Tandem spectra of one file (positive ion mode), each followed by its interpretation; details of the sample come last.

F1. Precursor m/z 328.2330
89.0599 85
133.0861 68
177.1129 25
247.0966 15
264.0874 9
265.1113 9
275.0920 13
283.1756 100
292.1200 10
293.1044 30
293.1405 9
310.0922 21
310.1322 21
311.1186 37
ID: C14H34NO7+; most likely C14H30O7 as [M+NH4]+. No structure assigned. Class: Organooxygen compounds. Confidence 0.96. Eluted at 144 s.
Fragment ions: 89.0599 = C4H9O2+; 133.0861 = C6H13O3+; 177.1129 = C8H17O4+; 283.1756 = C12H27O7+ (C2H7N lost)

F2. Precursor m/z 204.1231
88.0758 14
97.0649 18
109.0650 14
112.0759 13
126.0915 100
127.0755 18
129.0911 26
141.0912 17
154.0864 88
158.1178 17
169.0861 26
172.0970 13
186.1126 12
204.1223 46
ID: Composition C9H18NO4+; not identified further. Confidence 1.00. Eluted at 141 s.
Fragment ions: 97.0649 = C6H9O+; 109.0650 = C7H9O+ (C2H9NO3 lost); 127.0755 = C7H11O2+ (C2H7NO2 lost); 129.0911 = C7H13O2+ (C2H5NO2 lost); 141.0912 = C8H13O2+ (CH5NO2 lost); 154.0864 = C8H12NO2+ (CH6O2 lost); 158.1178 = C8H16NO2+ (CH2O2 lost); 169.0861 = C9H13O3+ (H2O + NH3 lost); 172.0970 = C8H14NO3+ (CH4O lost); 186.1126 = C9H16NO3+ (H2O lost); 204.1223 = precursor

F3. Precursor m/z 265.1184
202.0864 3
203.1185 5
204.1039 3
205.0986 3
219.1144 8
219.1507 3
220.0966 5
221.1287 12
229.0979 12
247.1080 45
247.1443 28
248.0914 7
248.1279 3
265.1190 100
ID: Composition C13H17N2O4+; not identified further. Confidence 1.00. Eluted at 142 s.
Fragment ions: 202.0864 = C12H12NO2+ (CH5NO2 lost); 203.1185 = C12H15N2O+ (CH2O3 lost); 220.0966 = C12H14NO3+ (CH3NO lost); 221.1287 = C12H17N2O2+ (CO2 lost); 229.0979 = C13H13N2O2+ (2 H2O lost); 247.1080 = C13H15N2O3+ (H2O lost); 248.0914 = C13H14NO4+ (NH3 lost); 265.1190 = precursor

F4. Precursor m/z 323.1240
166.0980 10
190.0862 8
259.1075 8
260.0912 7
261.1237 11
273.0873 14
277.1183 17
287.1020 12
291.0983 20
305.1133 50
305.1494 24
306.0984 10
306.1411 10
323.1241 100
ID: Composition C15H19N2O6+; not identified further. Confidence 0.99. Eluted at 137 s.
Fragment ions: 190.0862 = C11H12NO2+; 259.1075 = C14H15N2O3+ (CH2O2 + H2O lost); 260.0912 = C14H14NO4+ (CH5NO2 lost); 261.1237 = C14H17N2O3+ (CH2O3 lost); 273.0873 = C14H13N2O4+ (CH6O2 lost); 277.1183 = C14H17N2O4+ (CH2O2 lost); 287.1020 = C15H15N2O4+ (2 H2O lost); 291.0983 = C14H15N2O5+ (CH4O lost); 305.1133 = C15H17N2O5+ (H2O lost); 306.0984 = C15H16NO6+ (NH3 lost); 323.1241 = precursor

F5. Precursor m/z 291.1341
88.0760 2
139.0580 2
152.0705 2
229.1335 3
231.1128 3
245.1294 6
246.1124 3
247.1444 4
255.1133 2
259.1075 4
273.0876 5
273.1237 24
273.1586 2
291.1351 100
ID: Composition C15H19N2O4+; not identified further. Confidence 0.99. Eluted at 138 s.
Fragment ions: 88.0760 = C4H10NO+; 152.0705 = C8H10NO2+; 229.1335 = C14H17N2O+ (CH2O3 lost); 231.1128 = C13H15N2O2+ (C2H4O2 lost); 245.1294 = C14H17N2O2+ (CH2O2 lost); 246.1124 = C14H16NO3+ (CH3NO lost); 247.1444 = C14H19N2O2+ (CO2 lost); 255.1133 = C15H15N2O2+ (2 H2O lost); 259.1075 = C14H15N2O3+ (CH4O lost); 273.1237 = C15H17N2O3+ (H2O lost); 291.1351 = precursor

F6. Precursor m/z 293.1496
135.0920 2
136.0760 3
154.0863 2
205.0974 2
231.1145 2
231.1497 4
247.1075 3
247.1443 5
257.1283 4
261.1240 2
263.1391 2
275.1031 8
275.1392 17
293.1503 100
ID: Composition C15H21N2O4+; not identified further. Confidence 1.00. Eluted at 143 s.
Fragment ions: 135.0920 = C8H11N2+; 136.0760 = C8H10NO+; 154.0863 = C8H12NO2+; 205.0974 = C11H13N2O2+ (C4H8O2 lost); 231.1497 = C14H19N2O+ (CH2O3 lost); 247.1075 = C13H15N2O3+ (C2H6O lost); 247.1443 = C14H19N2O2+ (CH2O2 lost); 257.1283 = C15H17N2O2+ (2 H2O lost); 261.1240 = C14H17N2O3+ (CH4O lost); 263.1391 = C14H19N2O3+ (CH2O lost); 275.1392 = C15H19N2O3+ (H2O lost); 293.1503 = precursor

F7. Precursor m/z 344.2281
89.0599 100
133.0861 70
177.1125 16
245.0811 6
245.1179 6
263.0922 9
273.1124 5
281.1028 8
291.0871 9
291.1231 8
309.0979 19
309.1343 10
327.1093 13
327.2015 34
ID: heptaethylene glycol, OCCOCCOCCOCCOCCOCCOCCO or a close isomer (C14H30O8, [M+NH4]+). Confidence 0.90. Eluted at 146 s.
Fragment ions: 89.0599 = C4H9O2+; 133.0861 = C6H13O3+; 177.1125 = C8H17O4+; 327.2015 = C14H31O8+ (NH3 lost)
Structure candidates for C14H30O8 [M+NH4]+, most likely first: 15% heptaethylene glycol, OCCOCCOCCOCCOCCOCCOCCO; 85% something else

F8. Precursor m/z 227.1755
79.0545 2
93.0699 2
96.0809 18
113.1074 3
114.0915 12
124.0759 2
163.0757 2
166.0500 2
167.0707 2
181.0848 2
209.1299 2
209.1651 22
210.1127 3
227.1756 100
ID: Composition C12H23N2O2+; not identified further. Confidence 1.00. Eluted at 146 s.
Fragment ions: 79.0545 = C6H7+; 93.0699 = C7H9+; 96.0809 = C6H10N+; 113.1074 = C6H13N2+; 114.0915 = C6H12NO+; 124.0759 = C7H10NO+; 209.1651 = C12H21N2O+ (H2O lost); 227.1756 = precursor

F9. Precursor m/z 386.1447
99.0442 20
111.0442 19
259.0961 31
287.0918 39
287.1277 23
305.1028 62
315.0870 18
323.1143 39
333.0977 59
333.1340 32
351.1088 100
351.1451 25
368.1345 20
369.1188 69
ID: Composition C17H24NO9+; not identified further. Confidence 1.00. Eluted at 140 s.
Fragment ions: 99.0442 = C5H7O2+; 111.0442 = C6H7O2+; 259.0961 = C15H15O4+; 287.0918 = C16H15O5+ (CH9NO4 lost); 305.1028 = C16H17O6+ (CH7NO3 lost); 315.0870 = C17H15O6+ (H9NO3 lost); 333.0977 = C17H17O7+ (2 H2O + NH3 lost); 351.1088 = C17H19O8+ (H2O + NH3 lost); 368.1345 = C17H22NO8+ (H2O lost); 369.1188 = C17H21O9+ (NH3 lost)

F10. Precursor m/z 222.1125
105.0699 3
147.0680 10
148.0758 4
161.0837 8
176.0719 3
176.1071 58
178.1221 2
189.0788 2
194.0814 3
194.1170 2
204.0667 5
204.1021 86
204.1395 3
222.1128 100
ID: C12H16NO3+; most likely C12H15NO3 as [M+H]+. No structure assigned. Confidence 0.92. Eluted at 143 s.
Fragment ions: 147.0680 = C9H9NO+•; 148.0758 = C9H10NO+ (C3H6O2 lost); 176.1071 = C11H14NO+ (CH2O2 lost); 204.1021 = C12H14NO2+ (H2O lost); 222.1128 = precursor

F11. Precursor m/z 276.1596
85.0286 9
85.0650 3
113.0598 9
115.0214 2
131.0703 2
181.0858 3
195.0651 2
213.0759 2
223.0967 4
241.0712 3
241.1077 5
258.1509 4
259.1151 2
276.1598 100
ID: Composition C16H22NO3+; not identified further. Confidence 1.00. Eluted at 136 s.
Fragment ions: 85.0286 = C4H5O2+; 85.0650 = C5H9O+; 113.0598 = C6H9O2+; 131.0703 = C6H11O3+; 181.0858 = C10H13O3+ (C6H9N lost); 276.1598 = precursor

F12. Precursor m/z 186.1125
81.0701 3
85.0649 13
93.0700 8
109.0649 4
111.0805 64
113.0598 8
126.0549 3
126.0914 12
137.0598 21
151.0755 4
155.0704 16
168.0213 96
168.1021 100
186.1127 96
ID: Composition C9H16NO3+; not identified further. Confidence 0.99. Eluted at 141 s.
Fragment ions: 85.0649 = C5H9O+; 93.0700 = C7H9+ (C2H7NO3 lost); 109.0649 = C7H9O+ (C2H7NO2 lost); 111.0805 = C7H11O+ (C2H5NO2 lost); 113.0598 = C6H9O2+ (C3H7NO lost); 126.0914 = C7H12NO+ (C2H4O2 lost); 137.0598 = C8H9O2+ (CH7NO lost); 151.0755 = C9H11O2+ (H2O + NH3 lost); 155.0704 = C8H11O3+ (CH5N lost); 168.1021 = C9H14NO2+ (H2O lost); 186.1127 = precursor

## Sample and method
Source given for the study: Ocean Environmental Samples
Instrument: Q Exactive
Study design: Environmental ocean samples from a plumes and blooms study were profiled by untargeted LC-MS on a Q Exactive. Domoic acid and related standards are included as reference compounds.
Sample: method: Q Exactive LC-MS
Project: 220420 PlumesBlooms EnvMetabOrbi
Keywords: Ocean
